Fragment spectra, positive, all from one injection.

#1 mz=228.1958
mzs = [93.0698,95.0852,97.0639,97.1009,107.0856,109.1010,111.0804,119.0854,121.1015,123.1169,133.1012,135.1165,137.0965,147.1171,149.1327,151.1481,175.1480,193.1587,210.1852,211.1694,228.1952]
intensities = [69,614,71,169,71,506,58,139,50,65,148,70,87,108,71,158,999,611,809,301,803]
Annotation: Composition C13H26NO2+; not identified further. Likely class: Fatty Acyls. RT 5.8 min.
Assigned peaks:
- 93.0698 C7H9+ loss of C6H17NO2
- 95.0852 C7H11+ loss of C6H15NO2
- 97.0639 C6H9O+ loss of C7H17NO
- 97.1009 C7H13+ loss of C6H13NO2
- 107.0856 C8H11+ loss of C5H15NO2
- 109.1010 C8H13+ loss of C5H13NO2
- 111.0804 C7H11O+ loss of C6H15NO
- 119.0854 C9H11+ loss of C4H15NO2
- 121.1015 C9H13+ loss of C4H13NO2
- 123.1169 C9H15+ loss of C4H11NO2
- 133.1012 C10H13+ loss of C3H13NO2
- 135.1165 C10H15+ loss of C3H11NO2
- 147.1171 C11H15+ loss of C2H11NO2
- 149.1327 C11H17+ loss of C2H9NO2
- 151.1481 C11H19+ loss of C2H7NO2
- 175.1480 C13H19+ loss of 2 H2O + NH3
- 193.1587 C13H21O+ loss of H2O + NH3
- 210.1852 C13H24NO+ loss of H2O
- 211.1694 C13H23O2+ loss of NH3
- 228.1952 precursor

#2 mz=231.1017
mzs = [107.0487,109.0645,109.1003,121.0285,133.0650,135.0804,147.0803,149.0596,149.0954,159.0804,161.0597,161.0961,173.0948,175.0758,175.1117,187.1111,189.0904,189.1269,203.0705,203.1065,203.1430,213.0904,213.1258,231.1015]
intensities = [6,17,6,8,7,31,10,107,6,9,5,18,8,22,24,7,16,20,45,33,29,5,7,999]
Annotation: Composition C14H15O3+; not identified further. RT 6.8 min.
Assigned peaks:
- 107.0487 C7H7O+ loss of C7H8O2
- 109.0645 C7H9O+ loss of C7H6O2
- 121.0285 C7H5O2+ loss of C7H10O
- 133.0650 C9H9O+ loss of C5H6O2
- 135.0804 C9H11O+ loss of C5H4O2
- 147.0803 C10H11O+ loss of C4H4O2
- 149.0596 C9H9O2+ loss of C5H6O
- 149.0954 C10H13O+ loss of C4H2O2
- 159.0804 C11H11O+ loss of C3H4O2
- 161.0597 C10H9O2+ loss of C4H6O
- 161.0961 C11H13O+ loss of C3H2O2
- 175.0758 C11H11O2+ loss of C3H4O
- 175.1117 C12H15O+ loss of C2O2
- 187.1111 C13H15O+ loss of CO2
- 189.0904 C12H13O2+ loss of C2H2O
- 203.0705 C12H11O3+ loss of C2H4
- 203.1065 C13H15O2+ loss of CO
- 213.0904 C14H13O2+ loss of H2O
- 231.1015 precursor

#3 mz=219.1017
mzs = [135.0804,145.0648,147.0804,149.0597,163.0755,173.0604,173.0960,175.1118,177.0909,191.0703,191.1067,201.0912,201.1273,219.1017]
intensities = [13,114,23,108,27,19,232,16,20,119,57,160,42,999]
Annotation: Composition C13H15O3+; not identified further. RT 6.2 min.
Assigned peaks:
- 135.0804 C9H11O+ loss of C4H4O2
- 145.0648 C10H9O+ loss of C3H6O2
- 147.0804 C10H11O+ loss of C3H4O2
- 149.0597 C9H9O2+ loss of C4H6O
- 163.0755 C10H11O2+ loss of C3H4O
- 173.0604 C11H9O2+ loss of C2H6O
- 173.0960 C12H13O+ loss of CH2O2
- 175.1118 C12H15O+ loss of CO2
- 177.0909 C11H13O2+ loss of C2H2O
- 191.0703 C11H11O3+ loss of C2H4
- 191.1067 C12H15O2+ loss of CO
- 201.0912 C13H13O2+ loss of H2O
- 219.1017 precursor

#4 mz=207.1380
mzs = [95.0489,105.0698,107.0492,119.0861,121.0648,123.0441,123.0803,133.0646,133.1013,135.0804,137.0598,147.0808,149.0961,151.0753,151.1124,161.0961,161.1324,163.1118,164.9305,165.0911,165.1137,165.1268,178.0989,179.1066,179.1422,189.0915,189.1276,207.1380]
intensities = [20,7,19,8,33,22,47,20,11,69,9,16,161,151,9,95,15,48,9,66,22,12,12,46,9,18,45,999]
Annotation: Composition C13H19O2+; not identified further. RT 5.6 min.
Assigned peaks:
- 95.0489 C6H7O+ loss of C7H12O
- 105.0698 C8H9+ loss of C5H10O2
- 107.0492 C7H7O+ loss of C6H12O
- 119.0861 C9H11+ loss of C4H8O2
- 121.0648 C8H9O+ loss of C5H10O
- 123.0441 C7H7O2+ loss of C6H12
- 123.0803 C8H11O+ loss of C5H8O
- 133.0646 C9H9O+ loss of C4H10O
- 133.1013 C10H13+ loss of C3H6O2
- 135.0804 C9H11O+ loss of C4H8O
- 137.0598 C8H9O2+ loss of C5H10
- 147.0808 C10H11O+ loss of C3H8O
- 149.0961 C10H13O+ loss of C3H6O
- 151.0753 C9H11O2+ loss of C4H8
- 151.1124 C10H15O+ loss of C3H4O
- 161.0961 C11H13O+ loss of C2H6O
- 161.1324 C12H17+ loss of CH2O2
- 163.1118 C11H15O+ loss of C2H4O
- 165.0911 C10H13O2+ loss of C3H6
- 165.1268 C11H17O+ loss of C2H2O
- 179.1066 C11H15O2+ loss of C2H4
- 179.1422 C12H19O+ loss of CO
- 189.1276 C13H17O+ loss of H2O
- 207.1380 precursor

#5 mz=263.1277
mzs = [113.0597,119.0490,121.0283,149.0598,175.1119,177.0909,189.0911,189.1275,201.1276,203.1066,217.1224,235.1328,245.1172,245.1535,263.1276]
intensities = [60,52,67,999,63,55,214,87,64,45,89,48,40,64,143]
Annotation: Composition C15H19O4+; not identified further. RT 6.5 min.
Assigned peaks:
- 113.0597 C6H9O2+ loss of C9H10O2
- 119.0490 C8H7O+ loss of C7H12O3
- 121.0283 C7H5O2+ loss of C8H14O2
- 149.0598 C9H9O2+ loss of C6H10O2
- 175.1119 C12H15O+ loss of C3H4O3
- 177.0909 C11H13O2+ loss of C4H6O2
- 189.0911 C12H13O2+ loss of C3H6O2
- 189.1275 C13H17O+ loss of C2H2O3
- 201.1276 C14H17O+ loss of CH2O3
- 203.1066 C13H15O2+ loss of C2H4O2
- 217.1224 C14H17O2+ loss of CH2O2
- 235.1328 C14H19O3+ loss of CO
- 245.1172 C15H17O3+ loss of H2O
- 263.1276 precursor

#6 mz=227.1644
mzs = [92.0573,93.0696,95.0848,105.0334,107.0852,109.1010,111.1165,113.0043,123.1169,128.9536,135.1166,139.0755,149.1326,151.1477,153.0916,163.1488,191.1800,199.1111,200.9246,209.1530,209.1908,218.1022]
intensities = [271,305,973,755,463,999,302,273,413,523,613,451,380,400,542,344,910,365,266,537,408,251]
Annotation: Likely formula C13H22O3 ([M+H]+, ion C13H23O3+). RT 9.4 min.
Assigned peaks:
- 93.0696 C7H9+ loss of C6H14O3
- 95.0848 C7H11+ loss of C6H12O3
- 105.0334 C7H5O+ loss of C6H18O2
- 107.0852 C8H11+ loss of C5H12O3
- 109.1010 C8H13+ loss of C5H10O3
- 111.1165 C8H15+ loss of C5H8O3
- 123.1169 C9H15+ loss of C4H8O3
- 135.1166 C10H15+ loss of C3H8O3
- 139.0755 C8H11O2+ loss of C5H12O
- 149.1326 C11H17+ loss of C2H6O3
- 151.1477 C11H19+ loss of C2H4O3
- 153.0916 C9H13O2+ loss of C4H10O
- 163.1488 C12H19+ loss of CH2O2 + H2O
- 209.1530 C13H21O2+ loss of H2O

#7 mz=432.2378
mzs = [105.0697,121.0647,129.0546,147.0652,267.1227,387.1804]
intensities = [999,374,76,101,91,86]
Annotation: Best ion formula, uncertain: C24H34NO6+. RT 7.1 min.
Assigned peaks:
- 105.0697 C8H9+
- 121.0647 C8H9O+
- 129.0546 C6H9O3+
- 147.0652 C6H11O4+
- 267.1227 C14H19O5+ loss of C10H15NO
- 387.1804 C22H27O6+ loss of C2H7N

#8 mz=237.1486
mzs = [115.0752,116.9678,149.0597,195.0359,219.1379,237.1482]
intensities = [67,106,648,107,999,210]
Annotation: Composition C14H21O3+; not identified further. Likely class: Organooxygen compounds. RT 6.2 min.
Assigned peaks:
- 115.0752 C6H11O2+ loss of C8H10O
- 149.0597 C9H9O2+ loss of C5H12O
- 219.1379 C14H19O2+ loss of H2O
- 237.1482 precursor

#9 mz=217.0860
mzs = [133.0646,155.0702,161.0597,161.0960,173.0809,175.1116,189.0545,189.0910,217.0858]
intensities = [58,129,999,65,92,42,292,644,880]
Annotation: Composition C13H13O3+; not identified further. RT 5.5 min.
Assigned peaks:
- 133.0646 C9H9O+ loss of C4H4O2
- 161.0597 C10H9O2+ loss of C3H4O
- 161.0960 C11H13O+ loss of C2O2
- 189.0545 C11H9O3+ loss of C2H4
- 189.0910 C12H13O2+ loss of CO
- 217.0858 precursor

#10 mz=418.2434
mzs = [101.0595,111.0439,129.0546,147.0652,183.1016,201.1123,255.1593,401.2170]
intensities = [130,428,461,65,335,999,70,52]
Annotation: [M+NH4]+ of C20H32O8. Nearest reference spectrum (AA-BD)2 cylic, O=C1CCCCC(=O)OCCCCOC(=O)CCCCC(=O)OCCCCO1; the fit is partial, so an isomer is as likely. RT 7.0 min.
Assigned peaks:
- 101.0595 C5H9O2+
- 111.0439 C6H7O2+
- 129.0546 C6H9O3+
- 147.0652 C6H11O4+
- 183.1016 C10H15O3+
- 201.1123 C10H17O4+
- 255.1593 C14H23O4+ loss of C6H13NO4
- 401.2170 C20H33O8+ loss of NH3

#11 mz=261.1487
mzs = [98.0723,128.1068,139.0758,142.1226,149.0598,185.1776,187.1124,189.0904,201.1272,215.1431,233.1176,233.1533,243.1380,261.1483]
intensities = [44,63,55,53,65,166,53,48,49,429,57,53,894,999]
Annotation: Likely formula C16H20O3 ([M+H]+, ion C16H21O3+). RT 9.2 min.
Assigned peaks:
- 139.0758 C8H11O2+ loss of C8H10O
- 149.0598 C9H9O2+ loss of C7H12O
- 187.1124 C13H15O+ loss of C3H6O2
- 189.0904 C12H13O2+ loss of C4H8O
- 201.1272 C14H17O+ loss of C2H4O2
- 215.1431 C15H19O+ loss of CH2O2
- 233.1176 C14H17O3+ loss of C2H4
- 233.1533 C15H21O2+ loss of CO
- 243.1380 C16H19O2+ loss of H2O
- 261.1483 precursor

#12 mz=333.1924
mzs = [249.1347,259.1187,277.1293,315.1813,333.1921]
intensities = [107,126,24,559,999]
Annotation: Likely formula C17H24N4O3 ([M+H]+, ion C17H25N4O3+). RT 5.9 min.
Assigned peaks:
- 249.1347 C12H17N4O2+ loss of C5H8O
- 259.1187 C13H15N4O2+ loss of C4H10O
- 277.1293 C13H17N4O3+ loss of C4H8
- 315.1813 C17H23N4O2+ loss of H2O
- 333.1921 precursor
Structure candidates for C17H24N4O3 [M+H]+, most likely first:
- 13% CN(C)c1cc2c(cc1NC(=O)C(C)(C)C)n(C)c(=O)c(=O)n2C
- 7% CC(C)c1cnc2c(c1NC(=O)C(C)(C)C)c(=O)n(C)c(=O)n2C
- 5% CCCc1cnc2c(c1NC(=O)C(C)(C)C)c(=O)n(C)c(=O)n2C
- 75% other

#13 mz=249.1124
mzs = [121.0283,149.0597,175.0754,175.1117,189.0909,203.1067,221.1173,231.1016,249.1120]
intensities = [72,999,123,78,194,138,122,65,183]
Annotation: Composition C14H17O4+; not identified further. RT 5.6 min.
Assigned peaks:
- 121.0283 C7H5O2+ loss of C7H12O2
- 149.0597 C9H9O2+ loss of C5H8O2
- 175.0754 C11H11O2+ loss of C3H6O2
- 175.1117 C12H15O+ loss of C2H2O3
- 189.0909 C12H13O2+ loss of C2H4O2
- 203.1067 C13H15O2+ loss of CH2O2
- 221.1173 C13H17O3+ loss of CO
- 231.1016 C14H15O3+ loss of H2O
- 249.1120 precursor

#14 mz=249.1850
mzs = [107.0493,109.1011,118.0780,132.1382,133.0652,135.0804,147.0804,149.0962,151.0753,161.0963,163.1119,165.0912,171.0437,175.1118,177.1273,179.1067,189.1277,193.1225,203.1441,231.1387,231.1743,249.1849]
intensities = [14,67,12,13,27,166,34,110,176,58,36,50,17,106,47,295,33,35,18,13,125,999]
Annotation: Likely formula C16H24O2 ([M+H]+, ion C16H25O2+). RT 9.5 min.
Assigned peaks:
- 107.0493 C7H7O+ loss of C9H18O
- 109.1011 C8H13+ loss of C8H12O2
- 133.0652 C9H9O+ loss of C7H16O
- 135.0804 C9H11O+ loss of C7H14O
- 147.0804 C10H11O+ loss of C6H14O
- 149.0962 C10H13O+ loss of C6H12O
- 151.0753 C9H11O2+ loss of C7H14
- 161.0963 C11H13O+ loss of C5H12O
- 163.1119 C11H15O+ loss of C5H10O
- 165.0912 C10H13O2+ loss of C6H12
- 175.1118 C12H15O+ loss of C4H10O
- 177.1273 C12H17O+ loss of C4H8O
- 179.1067 C11H15O2+ loss of C5H10
- 189.1277 C13H17O+ loss of C3H8O
- 193.1225 C12H17O2+ loss of C4H8
- 231.1743 C16H23O+ loss of H2O
- 249.1849 precursor

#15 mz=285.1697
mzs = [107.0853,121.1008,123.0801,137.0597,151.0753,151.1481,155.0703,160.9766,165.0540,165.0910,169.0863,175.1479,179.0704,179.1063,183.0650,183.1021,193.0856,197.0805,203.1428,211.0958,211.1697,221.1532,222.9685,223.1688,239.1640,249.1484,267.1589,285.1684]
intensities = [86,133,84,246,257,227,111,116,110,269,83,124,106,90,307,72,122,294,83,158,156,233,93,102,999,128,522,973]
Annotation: Likely formula C15H24O5 ([M+H]+, ion C15H25O5+). RT 4.7 min.
Assigned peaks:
- 107.0853 C8H11+ loss of C7H14O5
- 121.1008 C9H13+ loss of C6H12O5
- 123.0801 C8H11O+ loss of C7H14O4
- 137.0597 C8H9O2+ loss of C7H16O3
- 151.0753 C9H11O2+ loss of C6H14O3
- 151.1481 C11H19+ loss of C4H6O5
- 155.0703 C8H11O3+ loss of C7H14O2
- 165.0910 C10H13O2+ loss of C5H12O3
- 169.0863 C9H13O3+ loss of C6H12O2
- 175.1479 C13H19+ loss of C2H6O5
- 179.1063 C11H15O2+ loss of C4H10O3
- 183.0650 C9H11O4+ loss of C6H14O
- 183.1021 C10H15O3+ loss of C5H10O2
- 197.0805 C10H13O4+ loss of C5H12O
- 203.1428 C14H19O+ loss of CH6O4
- 211.0958 C11H15O4+ loss of C4H10O
- 211.1697 C13H23O2+ loss of C2H2O3
- 221.1532 C14H21O2+ loss of CH2O2 + H2O
- 223.1688 C14H23O2+ loss of CH2O3
- 239.1640 C14H23O3+ loss of CH2O2
- 249.1484 C15H21O3+ loss of 2 H2O
- 267.1589 C15H23O4+ loss of H2O
- 285.1684 precursor
Structure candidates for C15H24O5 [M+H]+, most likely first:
- 10% CCCCC(C)CCCC1=C(O)C(CC(=O)O)OC1=O
- 90% other

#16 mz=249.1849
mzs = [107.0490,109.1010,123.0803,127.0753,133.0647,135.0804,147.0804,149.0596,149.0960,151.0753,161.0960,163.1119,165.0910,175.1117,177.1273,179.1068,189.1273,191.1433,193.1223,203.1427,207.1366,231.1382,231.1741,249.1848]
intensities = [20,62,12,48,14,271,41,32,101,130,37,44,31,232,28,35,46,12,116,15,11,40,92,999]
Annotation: Composition C16H25O2+; not identified further. RT 8.4 min.
Assigned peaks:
- 107.0490 C7H7O+ loss of C9H18O
- 109.1010 C8H13+ loss of C8H12O2
- 123.0803 C8H11O+ loss of C8H14O
- 127.0753 C7H11O2+ loss of C9H14
- 133.0647 C9H9O+ loss of C7H16O
- 135.0804 C9H11O+ loss of C7H14O
- 147.0804 C10H11O+ loss of C6H14O
- 149.0596 C9H9O2+ loss of C7H16
- 149.0960 C10H13O+ loss of C6H12O
- 151.0753 C9H11O2+ loss of C7H14
- 161.0960 C11H13O+ loss of C5H12O
- 163.1119 C11H15O+ loss of C5H10O
- 165.0910 C10H13O2+ loss of C6H12
- 175.1117 C12H15O+ loss of C4H10O
- 177.1273 C12H17O+ loss of C4H8O
- 179.1068 C11H15O2+ loss of C5H10
- 189.1273 C13H17O+ loss of C3H8O
- 191.1433 C13H19O+ loss of C3H6O
- 193.1223 C12H17O2+ loss of C4H8
- 203.1427 C14H19O+ loss of C2H6O
- 231.1741 C16H23O+ loss of H2O
- 249.1848 precursor

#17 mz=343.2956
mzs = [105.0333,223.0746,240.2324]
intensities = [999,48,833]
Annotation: Composition C19H39N2O3+; not identified further. Likely class: Carboxylic acids and derivatives. RT 9.0 min.
Assigned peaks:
- 105.0333 C7H5O+
- 240.2324 C15H30NO+ loss of C4H9NO2

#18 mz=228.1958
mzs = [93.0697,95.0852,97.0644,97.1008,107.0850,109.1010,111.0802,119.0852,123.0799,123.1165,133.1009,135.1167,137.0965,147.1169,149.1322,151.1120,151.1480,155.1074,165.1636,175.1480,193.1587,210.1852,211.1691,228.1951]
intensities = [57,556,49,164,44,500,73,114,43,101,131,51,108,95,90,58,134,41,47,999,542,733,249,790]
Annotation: Composition C13H26NO2+; not identified further. Likely class: Fatty Acyls. RT 6.8 min.
Assigned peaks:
- 93.0697 C7H9+ loss of C6H17NO2
- 95.0852 C7H11+ loss of C6H15NO2
- 97.0644 C6H9O+ loss of C7H17NO
- 97.1008 C7H13+ loss of C6H13NO2
- 107.0850 C8H11+ loss of C5H15NO2
- 109.1010 C8H13+ loss of C5H13NO2
- 111.0802 C7H11O+ loss of C6H15NO
- 119.0852 C9H11+ loss of C4H15NO2
- 123.0799 C8H11O+ loss of C5H15NO
- 123.1165 C9H15+ loss of C4H11NO2
- 133.1009 C10H13+ loss of C3H13NO2
- 135.1167 C10H15+ loss of C3H11NO2
- 147.1169 C11H15+ loss of C2H11NO2
- 149.1322 C11H17+ loss of C2H9NO2
- 151.1120 C10H15O+ loss of C3H11NO
- 151.1480 C11H19+ loss of C2H7NO2
- 155.1074 C9H15O2+ loss of C4H11N
- 165.1636 C12H21+ loss of CH5NO2
- 175.1480 C13H19+ loss of 2 H2O + NH3
- 193.1587 C13H21O+ loss of H2O + NH3
- 210.1852 C13H24NO+ loss of H2O
- 211.1691 C13H23O2+ loss of NH3
- 228.1951 precursor

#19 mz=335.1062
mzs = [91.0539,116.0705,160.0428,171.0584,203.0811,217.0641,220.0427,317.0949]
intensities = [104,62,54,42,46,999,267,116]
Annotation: Putatively Penicillin G (C16H18N2O4S, [M+H]+): CC1(C)SC2C(N=C(O)Cc3ccccc3)C(=O)N2C1C(=O)O. Belongs to Organic acids and derivatives / Carboxylic acids and derivatives. RT 3.8 min.
Assigned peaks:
- 91.0539 C7H7+ benzyl/tropylium
- 116.0705 C5H10NO2+
- 160.0428 C6H10NO2S+ loss of C10H9NO2
- 171.0584 C7H11N2OS+ loss of C9H8O3
- 203.0811 C11H11N2O2+ loss of C5H8O2S
- 217.0641 C8H13N2O3S+ loss of C8H6O
- 220.0427 C11H10NO2S+ loss of C5H9NO2
- 317.0949 C16H17N2O3S+ loss of H2O

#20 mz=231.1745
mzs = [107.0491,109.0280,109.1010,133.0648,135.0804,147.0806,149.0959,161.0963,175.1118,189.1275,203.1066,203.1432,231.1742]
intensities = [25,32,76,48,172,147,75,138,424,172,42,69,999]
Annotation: Composition C16H23O+; not identified further. RT 9.1 min.
Assigned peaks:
- 107.0491 C7H7O+ loss of C9H16
- 109.1010 C8H13+ loss of C8H10O
- 133.0648 C9H9O+ loss of C7H14
- 135.0804 C9H11O+ loss of C7H12
- 147.0806 C10H11O+ loss of C6H12
- 149.0959 C10H13O+ loss of C6H10
- 161.0963 C11H13O+ loss of C5H10
- 175.1118 C12H15O+ loss of C4H8
- 189.1275 C13H17O+ loss of C3H6
- 203.1432 C14H19O+ loss of C2H4
- 231.1742 precursor

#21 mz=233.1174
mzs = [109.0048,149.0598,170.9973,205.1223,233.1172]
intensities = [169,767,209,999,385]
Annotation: Composition C14H17O3+; not identified further. Likely class: Organooxygen compounds. RT 4.4 min.
Assigned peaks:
- 149.0598 C9H9O2+ loss of C5H8O
- 205.1223 C13H17O2+ loss of CO
- 233.1172 precursor

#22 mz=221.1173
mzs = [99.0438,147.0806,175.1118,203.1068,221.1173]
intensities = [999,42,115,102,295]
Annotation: Likely formula C13H16O3 ([M+H]+, ion C13H17O3+). RT 6.0 min.
Assigned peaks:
- 99.0438 C5H7O2+ loss of C8H10O
- 147.0806 C10H11O+ loss of C3H6O2
- 175.1118 C12H15O+ loss of CH2O2
- 203.1068 C13H15O2+ loss of H2O
- 221.1173 precursor
Structure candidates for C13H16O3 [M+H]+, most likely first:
- 10% 5-(4-ethoxyphenyl)-5-methyloxolan-2-one, CCOc1ccc(C2(C)CCC(=O)O2)cc1
- 4% 1-(4-ethoxyphenyl)pentane-1,4-dione, CCOc1ccc(C(=O)CCC(C)=O)cc1
- 86% other

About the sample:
Species: Homo sapiens
Acquired on: LTQ Orbitrap Velos
Time: 12 h
Treatment: mock infection (no virus)
Material: primary lung fibroblasts
Method: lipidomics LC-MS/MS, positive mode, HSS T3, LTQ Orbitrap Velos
Title: Primary human fibroblasts lipidome response to an icMERS coronavirus
MassIVE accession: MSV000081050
